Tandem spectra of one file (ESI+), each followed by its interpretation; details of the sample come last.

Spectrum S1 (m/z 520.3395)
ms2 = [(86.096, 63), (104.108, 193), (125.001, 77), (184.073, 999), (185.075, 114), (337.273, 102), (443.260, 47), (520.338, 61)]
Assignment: LPC 18:2, C26H50NO7P, [M+H]+; lysophosphatidylcholine by its class-specific fragments. RT 6.5 min.
Peaks:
520.338 C26H51NO7P+ precursor
337.273 C21H37O3+ (loss of C5H14NO4P)
184.073 C5H15NO4P+
125.001 C2H6O4P+
104.108 C5H14NO+
86.096 C5H12N+

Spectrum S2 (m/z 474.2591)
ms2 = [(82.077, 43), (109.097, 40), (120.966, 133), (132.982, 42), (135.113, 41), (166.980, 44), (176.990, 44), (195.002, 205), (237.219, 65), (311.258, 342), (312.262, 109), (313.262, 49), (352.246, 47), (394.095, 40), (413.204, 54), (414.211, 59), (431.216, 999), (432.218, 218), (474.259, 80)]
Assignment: C21H42NNaO7P+; most likely C21H42NO7P as [M+Na]+. No structure assigned. Class: Glycerophospholipids. RT 6.3 min.
Peaks:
474.259 C21H42NNaO7P+ precursor
431.216 C19H37NaO7P+ (loss of C2H5N)
413.204 C19H35NaO6P+ (loss of C2H7NO)
237.219 C14H30NaO+
195.002 C3H9NaO6P+

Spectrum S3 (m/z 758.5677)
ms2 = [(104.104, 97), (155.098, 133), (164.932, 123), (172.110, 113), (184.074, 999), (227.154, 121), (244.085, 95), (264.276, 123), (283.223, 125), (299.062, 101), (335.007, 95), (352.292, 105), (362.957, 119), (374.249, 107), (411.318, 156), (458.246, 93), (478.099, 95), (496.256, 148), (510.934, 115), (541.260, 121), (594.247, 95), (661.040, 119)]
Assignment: Lipid: PC 34:2 (C42H80NO8P, [M+H]+). Only the total of carbons and double bonds is known. RT 6.3 min.
Peaks:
374.249 C26H32NO+
184.074 C5H15NO4P+

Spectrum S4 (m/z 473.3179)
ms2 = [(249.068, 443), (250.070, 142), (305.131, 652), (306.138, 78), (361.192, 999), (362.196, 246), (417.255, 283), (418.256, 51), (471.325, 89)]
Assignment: C29H46O3P+; most likely C29H45O3P as [M+H]+. No structure assigned. Class: Benzene and substituted derivatives. RT 9.8 min.
Chance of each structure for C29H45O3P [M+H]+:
CC(C)(C)c1ccc(OP(C)(=O)Oc2ccc(C(C)(C)C)cc2C(C)(C)C)c(C(C)(C)C)c1: 0.25
bis(2,4-ditert-butylphenyl) methyl phosphite, COP(Oc1ccc(C(C)(C)C)cc1C(C)(C)C)Oc1ccc(C(C)(C)C)cc1C(C)(C)C: 0.14
Cc1cc(C(C)(C)C)c(OP(O)Oc2ccc(C(C)(C)C)cc2C(C)(C)C)c(C(C)(C)C)c1: 0.11
none of these: 0.50
Peaks:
417.255 C25H38O3P+ (loss of C4H8)
361.192 C21H30O3P+ (loss of C8H16)
305.131 C17H22O3P+ (loss of C12H24)
249.068 C13H14O3P+

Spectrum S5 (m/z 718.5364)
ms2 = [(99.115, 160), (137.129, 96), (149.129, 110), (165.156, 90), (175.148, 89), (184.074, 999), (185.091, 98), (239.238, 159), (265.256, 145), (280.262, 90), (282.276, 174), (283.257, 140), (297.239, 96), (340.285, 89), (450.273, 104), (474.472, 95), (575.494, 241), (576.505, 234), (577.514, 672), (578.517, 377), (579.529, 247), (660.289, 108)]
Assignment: Composition C39H77NO8P+; not identified further. Class: Glycerophospholipids. RT 8.7 min.
Peaks:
578.517 C36H68NO4+ (loss of C3H9O4P)
340.285 C20H38NO3+
280.262 C18H34NO+
239.238 C16H31O+
184.074 C5H15NO4P+
175.148 C13H19+

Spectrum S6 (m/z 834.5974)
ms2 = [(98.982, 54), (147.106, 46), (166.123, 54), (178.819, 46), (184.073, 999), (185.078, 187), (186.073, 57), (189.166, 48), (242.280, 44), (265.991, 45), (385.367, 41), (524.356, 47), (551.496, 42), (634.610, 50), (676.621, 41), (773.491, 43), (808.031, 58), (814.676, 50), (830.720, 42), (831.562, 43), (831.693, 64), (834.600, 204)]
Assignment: Lipid: PC 40:6 (C48H84NO8P, [M+H]+). Only the total of carbons and double bonds is known. RT 9.4 min.
Peaks:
834.600 C48H85NO8P+ precursor
385.367 C24H49O3+
184.073 C5H15NO4P+
166.123 C10H16NO+

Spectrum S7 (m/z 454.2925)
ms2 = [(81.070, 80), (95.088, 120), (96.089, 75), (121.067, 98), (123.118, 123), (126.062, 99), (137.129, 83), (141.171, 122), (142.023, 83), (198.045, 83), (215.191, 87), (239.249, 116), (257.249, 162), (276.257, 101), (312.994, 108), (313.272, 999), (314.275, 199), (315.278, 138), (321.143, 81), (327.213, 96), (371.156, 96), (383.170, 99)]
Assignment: lysophosphatidylethanolamine; LPE 16:0; C21H44NO7P; [M+H]+. Branching and the place of the chain on the backbone are not determined. RT 6.6 min.
Peaks:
313.272 C19H37O3+ (loss of C2H8NO4P)
257.249 C16H33O2+ (loss of C5H12NO5P)
123.118 C9H15+
81.070 C6H9+

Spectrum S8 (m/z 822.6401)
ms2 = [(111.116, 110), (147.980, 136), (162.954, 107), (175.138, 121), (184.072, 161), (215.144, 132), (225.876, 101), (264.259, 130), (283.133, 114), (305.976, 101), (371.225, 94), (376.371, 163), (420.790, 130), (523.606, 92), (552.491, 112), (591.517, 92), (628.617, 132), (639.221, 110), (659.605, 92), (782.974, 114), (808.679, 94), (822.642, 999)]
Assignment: [M+H]+ of PC O-40:5, C48H88NO7P (rule-based lipid annotation). RT 12.0 min.
Peaks:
822.642 C48H89NO7P+ precursor
215.144 C15H19O+
184.072 C5H15NO4P+
147.980 C3H3NO4P+
111.116 C8H15+

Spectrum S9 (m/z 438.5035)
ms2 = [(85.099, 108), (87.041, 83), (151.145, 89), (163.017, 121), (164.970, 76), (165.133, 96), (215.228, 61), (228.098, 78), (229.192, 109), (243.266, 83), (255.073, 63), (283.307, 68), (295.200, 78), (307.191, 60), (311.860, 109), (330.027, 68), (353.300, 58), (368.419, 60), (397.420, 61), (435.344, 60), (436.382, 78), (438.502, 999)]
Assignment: Not annotated. RT 9.3 min.

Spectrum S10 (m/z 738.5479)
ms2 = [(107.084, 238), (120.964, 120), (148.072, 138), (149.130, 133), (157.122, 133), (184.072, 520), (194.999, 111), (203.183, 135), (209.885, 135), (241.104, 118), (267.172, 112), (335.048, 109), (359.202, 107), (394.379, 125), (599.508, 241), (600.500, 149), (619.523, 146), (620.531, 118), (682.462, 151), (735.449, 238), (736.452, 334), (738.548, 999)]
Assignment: ether phosphatidylcholine; PC O-34:5; C42H76NO7P; [M+H]+. Only the total of carbons and double bonds is known. RT 10.6 min.
Peaks:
738.548 C42H77NO7P+ precursor
619.523 C39H72O3P+ (loss of C3H5NO4)
600.500 C38H66NO4+ (loss of C4H11O3P)
599.508 C39H67O4+ (loss of C3H10NO3P)
359.202 C25H27O2+
184.072 C5H15NO4P+
157.122 C9H17O2+

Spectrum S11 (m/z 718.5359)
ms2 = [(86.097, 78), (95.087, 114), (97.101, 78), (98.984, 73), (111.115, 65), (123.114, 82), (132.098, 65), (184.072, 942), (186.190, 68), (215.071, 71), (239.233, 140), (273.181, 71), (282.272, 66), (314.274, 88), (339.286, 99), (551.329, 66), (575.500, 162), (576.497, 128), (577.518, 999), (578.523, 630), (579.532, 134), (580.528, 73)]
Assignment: Composition C39H77NO8P+; not identified further. Class: Glycerophospholipids. RT 9.9 min.
Peaks:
579.532 C37H71O4+ (loss of C2H6NO4P)
578.523 C33H73NO4P+ (loss of C6H4O4)
577.518 C37H69O4+ (loss of C2H8NO4P)
576.497 C36H66NO4+ (loss of C3H11O4P)
215.071 C13H11O3+
184.072 C5H15NO4P+
98.984 H4O4P+
97.101 C7H13+
95.087 C7H11+
86.097 C5H12N+

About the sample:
Source given for the study: Homo sapiens
Mass spectrometer: maXis
Preparation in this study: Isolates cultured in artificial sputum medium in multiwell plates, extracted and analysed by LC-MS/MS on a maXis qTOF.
Medium: artificial sputum medium
Material: culture
Study: CF Strains ASM Media
Keywords: Cystic Fibrosis, isolates, pathogen
Repository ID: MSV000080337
